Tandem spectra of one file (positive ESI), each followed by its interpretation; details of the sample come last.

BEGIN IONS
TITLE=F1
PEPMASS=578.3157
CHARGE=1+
79.0544 13 C6H7+
81.0700 18 C6H9+
91.0542 17 C7H7+
93.0698 18 C7H9+
95.0855 21 C7H11+
105.0699 19 C8H9+
107.0855 19 C8H11+
117.0698 21 C9H9+
119.0855 28 C9H11+
121.1011 17
131.0855 40 C10H11+
133.1011 22
145.1011 57 C11H13+
147.1168 15 C11H15+
159.1168 49 C12H15+
173.1325 24 C13H17+
201.1637 100 C15H21+
261.1846 58 C17H25O2+
END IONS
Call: Ion C27H48NO12+, likely [M+NH4]+ of C27H44O12; structure open. Confidence 0.90. Retention 5.8 min.

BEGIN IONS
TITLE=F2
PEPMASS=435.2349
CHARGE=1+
67.0546 11 C5H7+
69.0702 10 C5H9+
81.0699 20 C6H9+
93.0698 16 C7H9+
95.0855 24 C7H11+
98.9842 10
107.0855 18 C8H11+
109.1012 14 C8H13+
119.0854 9 C9H11+
121.1011 23
123.1168 9 C9H15+
133.1011 11
135.1167 21 C10H15+
149.1325 11 C11H17+
177.1636 28 C13H21+
315.1928 34 C18H28NaO3+ (C4H8O4 lost)
375.2142 60 C20H32NaO5+ (C2H4O2 lost)
435.2341 100 C22H36NaO7+ (precursor)
END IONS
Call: Ion C22H36NaO7+, likely [M+Na]+ of C22H36O7; structure open. Confidence 0.98. Retention 5.8 min.

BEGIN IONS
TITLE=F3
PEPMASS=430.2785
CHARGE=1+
81.0700 75 C6H9+
93.0698 47 C7H9+
95.0855 81 C7H11+
105.0700 45 C8H9+
107.0855 53 C8H11+
109.1012 61 C8H13+
119.0855 91 C9H11+
121.1012 72
133.1011 74
135.1167 45 C10H15+
145.1009 46 C11H13+
147.1168 45 C11H15+
149.1325 65 C11H17+
159.1168 58 C12H15+
175.1480 95 C13H19+
215.1795 100 C16H23+
233.1899 69
403.2004 51
END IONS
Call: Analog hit: a known compound | CC(CCOC(=O)CCC(=O)O)CCC1(C)C(C)CCC2(C)C1CC(O)C(O)C2(C)O | [M+NH4]+ | delta -30.0470 | -C2H6. So [M+NH4]+ of C22H36O7. The link is tentative. Retention 5.8 min.

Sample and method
Species: Homo sapiens
Acquired on: Q Exactive
Study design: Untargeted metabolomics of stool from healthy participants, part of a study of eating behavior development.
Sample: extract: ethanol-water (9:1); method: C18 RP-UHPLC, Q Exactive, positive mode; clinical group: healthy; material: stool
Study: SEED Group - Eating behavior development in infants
